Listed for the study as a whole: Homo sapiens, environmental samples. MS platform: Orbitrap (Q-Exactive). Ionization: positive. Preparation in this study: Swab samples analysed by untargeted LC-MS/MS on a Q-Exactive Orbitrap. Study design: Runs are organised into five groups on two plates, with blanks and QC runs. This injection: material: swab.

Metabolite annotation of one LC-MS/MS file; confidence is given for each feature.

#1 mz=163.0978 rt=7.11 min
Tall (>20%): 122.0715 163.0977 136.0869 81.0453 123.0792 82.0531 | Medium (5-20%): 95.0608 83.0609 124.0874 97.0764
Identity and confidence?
The ion is C8H11N4+. Estimated probability 1.00.
Assigned peaks: 81.0453 C4H5N2+ loss of C4H6N2; 83.0609 C4H7N2+ loss of C4H4N2; 95.0608 C5H7N2+ loss of C3H4N2; 97.0764 C5H9N2+ loss of C3H2N2; 122.0715 C6H8N3+ loss of C2H3N; 123.0792 C6H9N3+•; 124.0874 C6H10N3+ loss of C2HN; 136.0869 C7H10N3+ loss of HCN; 163.0977 precursor

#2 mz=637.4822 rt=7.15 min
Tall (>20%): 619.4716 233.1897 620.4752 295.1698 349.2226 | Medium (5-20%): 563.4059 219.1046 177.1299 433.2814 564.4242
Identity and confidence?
No annotation.

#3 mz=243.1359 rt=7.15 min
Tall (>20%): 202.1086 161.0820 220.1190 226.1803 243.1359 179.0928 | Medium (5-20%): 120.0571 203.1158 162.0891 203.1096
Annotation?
The ion is C12H15N6+. Another ion of the same compound would help confirm this. Estimated probability 0.96.
Assigned peaks: 161.0820 C8H9N4+ loss of C4H6N2; 202.1086 C10H12N5+ loss of C2H3N; 243.1359 precursor

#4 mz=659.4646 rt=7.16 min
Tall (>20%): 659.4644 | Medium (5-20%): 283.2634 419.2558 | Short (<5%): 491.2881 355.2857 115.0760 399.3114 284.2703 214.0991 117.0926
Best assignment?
No annotation.

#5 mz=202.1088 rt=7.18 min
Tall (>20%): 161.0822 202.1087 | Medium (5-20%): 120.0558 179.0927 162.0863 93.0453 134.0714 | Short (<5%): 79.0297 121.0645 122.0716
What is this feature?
The ion is C10H12N5+. Estimated probability 0.99.
Assigned peaks: 79.0297 C4H3N2+ loss of C6H9N3; 93.0453 C5H5N2+ loss of C5H7N3; 120.0558 C6H6N3+ loss of C4H6N2; 134.0714 C7H8N3+ loss of C3H4N2; 161.0822 C8H9N4+ loss of C2H3N; 202.1087 precursor

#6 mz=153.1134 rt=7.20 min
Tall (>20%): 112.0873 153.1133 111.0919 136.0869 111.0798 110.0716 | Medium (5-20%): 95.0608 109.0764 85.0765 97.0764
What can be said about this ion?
The ion is C7H13N4+. Estimated probability 1.00.
Assigned peaks: 85.0765 C4H9N2+ loss of C3H4N2; 95.0608 C5H7N2+ loss of C2H6N2; 97.0764 C5H9N2+ loss of C2H4N2; 109.0764 C6H9N2+ loss of CH4N2; 110.0716 C5H8N3+ loss of C2H5N; 111.0919 C6H11N2+ loss of CH2N2; 112.0873 C5H10N3+ loss of C2H3N; 136.0869 C7H10N3+ loss of NH3; 153.1133 precursor

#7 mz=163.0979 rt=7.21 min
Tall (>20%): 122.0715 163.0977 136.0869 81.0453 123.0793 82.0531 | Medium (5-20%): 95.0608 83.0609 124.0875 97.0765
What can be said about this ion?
The ion is C8H11N4+. Estimated probability 1.00.
Assigned peaks: 81.0453 C4H5N2+ loss of C4H6N2; 83.0609 C4H7N2+ loss of C4H4N2; 95.0608 C5H7N2+ loss of C3H4N2; 97.0765 C5H9N2+ loss of C3H2N2; 122.0715 C6H8N3+ loss of C2H3N; 123.0793 C6H9N3+•; 124.0875 C6H10N3+ loss of C2HN; 136.0869 C7H10N3+ loss of HCN; 163.0977 precursor

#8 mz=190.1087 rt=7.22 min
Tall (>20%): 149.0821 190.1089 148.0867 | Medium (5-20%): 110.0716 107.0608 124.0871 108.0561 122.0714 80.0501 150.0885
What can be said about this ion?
The ion is C9H12N5+. Estimated probability 0.97.
Assigned peaks: 80.0501 C5H6N+ loss of C4H6N4; 107.0608 C6H7N2+ loss of C3H5N3; 108.0561 C5H6N3+ loss of C4H6N2; 110.0716 C5H8N3+ loss of C4H4N2; 122.0714 C6H8N3+ loss of C3H4N2; 124.0871 C6H10N3+ loss of C3H2N2; 148.0867 C8H10N3+ loss of CH2N2; 149.0821 C7H9N4+ loss of C2H3N; 190.1089 precursor

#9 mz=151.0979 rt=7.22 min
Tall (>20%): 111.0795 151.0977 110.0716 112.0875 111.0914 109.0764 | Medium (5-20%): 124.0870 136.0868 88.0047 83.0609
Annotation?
The ion is C7H11N4+. May be an in-source fragment. Estimated probability 0.99.
Assigned peaks: 83.0609 C4H7N2+ loss of C3H4N2; 109.0764 C6H9N2+ loss of CH2N2; 110.0716 C5H8N3+ loss of C2H3N; 111.0914 C6H11N2+ loss of CN2; 112.0875 C5H10N3+ loss of C2HN; 124.0870 C6H10N3+ loss of HCN; 151.0977 precursor

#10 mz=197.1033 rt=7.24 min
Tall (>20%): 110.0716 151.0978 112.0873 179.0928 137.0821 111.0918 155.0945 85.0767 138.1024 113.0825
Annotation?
C8H13N4O2+; most likely C8H12N4O2 as [M+H]+. No structure assigned. Estimated probability 0.84.
Assigned peaks: 85.0767 C4H9N2+ loss of C4H4N2O2; 110.0716 C5H8N3+ loss of C3H5NO2; 111.0918 C6H11N2+ loss of C2H2N2O2; 112.0873 C5H10N3+ loss of C3H3NO2; 113.0825 C4H9N4+ loss of C4H4O2; 137.0821 C6H9N4+ loss of C2H4O2; 138.1024 C7H12N3+ loss of CHNO2; 151.0978 C7H11N4+ loss of CH2O2; 179.0928 C8H11N4O+ loss of H2O
Chance of each structure for C8H12N4O2 [M+H]+: 2-acetamido-3-(1H-imidazol-5-yl)propanamide, CC(=O)NC(Cc1cnc[nH]1)C(N)=O: 0.09; N-acetyl-2-amino-3-(1H-imidazol-5-yl)propanamide, CC(=O)NC(=O)C(N)Cc1cnc[nH]1: 0.06; CC(=N)NC(Cc1cnc[nH]1)C(=O)O (in silico): 0.03; not listed: 0.82

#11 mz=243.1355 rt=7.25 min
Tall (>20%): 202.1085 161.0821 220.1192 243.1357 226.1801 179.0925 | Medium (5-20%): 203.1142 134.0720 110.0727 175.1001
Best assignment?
The ion is C12H15N6+. Another ion of the same compound would help confirm this. Estimated probability 0.97.
Assigned peaks: 134.0720 C7H8N3+ loss of C5H7N3; 161.0821 C8H9N4+ loss of C4H6N2; 202.1085 C10H12N5+ loss of C2H3N; 243.1357 precursor

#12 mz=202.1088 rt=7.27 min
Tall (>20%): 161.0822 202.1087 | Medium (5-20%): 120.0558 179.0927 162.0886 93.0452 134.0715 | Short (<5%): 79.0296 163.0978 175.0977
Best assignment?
The ion is C10H12N5+. Estimated probability 0.99.
Assigned peaks: 79.0296 C4H3N2+ loss of C6H9N3; 93.0452 C5H5N2+ loss of C5H7N3; 120.0558 C6H6N3+ loss of C4H6N2; 134.0715 C7H8N3+ loss of C3H4N2; 161.0822 C8H9N4+ loss of C2H3N; 163.0978 C8H11N4+ loss of C2HN; 202.1087 precursor

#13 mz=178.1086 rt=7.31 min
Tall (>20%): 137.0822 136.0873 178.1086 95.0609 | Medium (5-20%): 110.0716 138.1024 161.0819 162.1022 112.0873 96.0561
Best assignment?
The ion is C8H12N5+. Estimated probability 1.00.
Assigned peaks: 95.0609 C5H7N2+ loss of C3H5N3; 96.0561 C4H6N3+ loss of C4H6N2; 110.0716 C5H8N3+ loss of C3H4N2; 112.0873 C5H10N3+ loss of C3H2N2; 136.0873 C7H10N3+ loss of CH2N2; 137.0822 C6H9N4+ loss of C2H3N; 138.1024 C7H12N3+ loss of CN2; 161.0819 C8H9N4+ loss of NH3; 178.1086 precursor

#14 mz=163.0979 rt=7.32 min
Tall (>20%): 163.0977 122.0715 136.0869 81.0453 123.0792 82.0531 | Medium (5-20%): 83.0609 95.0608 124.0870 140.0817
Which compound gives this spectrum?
The ion is C8H11N4+. Estimated probability 1.00.
Assigned peaks: 81.0453 C4H5N2+ loss of C4H6N2; 83.0609 C4H7N2+ loss of C4H4N2; 95.0608 C5H7N2+ loss of C3H4N2; 122.0715 C6H8N3+ loss of C2H3N; 123.0792 C6H9N3+•; 124.0870 C6H10N3+ loss of C2HN; 136.0869 C7H10N3+ loss of HCN; 163.0977 precursor

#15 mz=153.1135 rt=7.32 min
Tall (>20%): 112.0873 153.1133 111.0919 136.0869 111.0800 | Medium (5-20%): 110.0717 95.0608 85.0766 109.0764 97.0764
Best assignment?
The ion is C7H13N4+. Estimated probability 1.00.
Assigned peaks: 85.0766 C4H9N2+ loss of C3H4N2; 95.0608 C5H7N2+ loss of C2H6N2; 97.0764 C5H9N2+ loss of C2H4N2; 109.0764 C6H9N2+ loss of CH4N2; 110.0717 C5H8N3+ loss of C2H5N; 111.0919 C6H11N2+ loss of CH2N2; 112.0873 C5H10N3+ loss of C2H3N; 136.0869 C7H10N3+ loss of NH3; 153.1133 precursor

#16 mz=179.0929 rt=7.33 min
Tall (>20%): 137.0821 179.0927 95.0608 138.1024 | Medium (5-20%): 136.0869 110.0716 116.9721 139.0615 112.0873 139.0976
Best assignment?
The ion is C8H11N4O+. Estimated probability 0.96.
Assigned peaks: 95.0608 C5H7N2+ loss of C3H4N2O; 110.0716 C5H8N3+ loss of C3H3NO; 112.0873 C5H10N3+ loss of C3HNO; 136.0869 C7H10N3+ loss of HNCO; 137.0821 C6H9N4+ loss of C2H2O; 139.0615 C5H7N4O+ loss of C3H4; 179.0927 precursor

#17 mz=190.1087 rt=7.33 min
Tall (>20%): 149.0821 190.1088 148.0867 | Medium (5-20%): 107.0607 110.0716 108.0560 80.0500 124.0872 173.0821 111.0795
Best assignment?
The ion is C9H12N5+. Estimated probability 0.97.
Assigned peaks: 80.0500 C5H6N+ loss of C4H6N4; 107.0607 C6H7N2+ loss of C3H5N3; 108.0560 C5H6N3+ loss of C4H6N2; 110.0716 C5H8N3+ loss of C4H4N2; 124.0872 C6H10N3+ loss of C3H2N2; 148.0867 C8H10N3+ loss of CH2N2; 149.0821 C7H9N4+ loss of C2H3N; 173.0821 C9H9N4+ loss of NH3; 190.1088 precursor

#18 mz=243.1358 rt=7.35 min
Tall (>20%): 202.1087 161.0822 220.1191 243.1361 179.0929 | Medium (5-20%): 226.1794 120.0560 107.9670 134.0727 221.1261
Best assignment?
The ion is C12H15N6+. Another ion of the same compound would help confirm this. Estimated probability 0.96.
Assigned peaks: 120.0560 C6H6N3+ loss of C6H9N3; 161.0822 C8H9N4+ loss of C4H6N2; 202.1087 C10H12N5+ loss of C2H3N; 243.1361 precursor

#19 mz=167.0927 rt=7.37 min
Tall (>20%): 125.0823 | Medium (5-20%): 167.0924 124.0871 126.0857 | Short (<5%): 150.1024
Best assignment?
C7H11N4O+; most likely C7H10N4O as [M+H]+. No structure assigned. Estimated probability 0.95.
Assigned peaks: 124.0871 C6H10N3+ loss of HNCO; 125.0823 C5H9N4+ loss of C2H2O; 167.0924 precursor
Chance of each structure for C7H10N4O [M+H]+: CC(=O)Nc1nc(C)nc(C)n1 (in silico): 0.06; CC(=O)Nc1nnc(C)c(C)n1 (in silico): 0.05; N-[6-(methylamino)pyrimidin-4-yl]acetamide, CNc1cc(NC(C)=O)ncn1: 0.04; not listed: 0.85

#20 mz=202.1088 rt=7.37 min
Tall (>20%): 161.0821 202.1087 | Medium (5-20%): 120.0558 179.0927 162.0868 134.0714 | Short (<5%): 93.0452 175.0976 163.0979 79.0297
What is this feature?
The ion is C10H12N5+. Estimated probability 0.99.
Assigned peaks: 79.0297 C4H3N2+ loss of C6H9N3; 93.0452 C5H5N2+ loss of C5H7N3; 120.0558 C6H6N3+ loss of C4H6N2; 134.0714 C7H8N3+ loss of C3H4N2; 161.0821 C8H9N4+ loss of C2H3N; 163.0979 C8H11N4+ loss of C2HN; 175.0976 C9H11N4+ loss of HCN; 202.1087 precursor
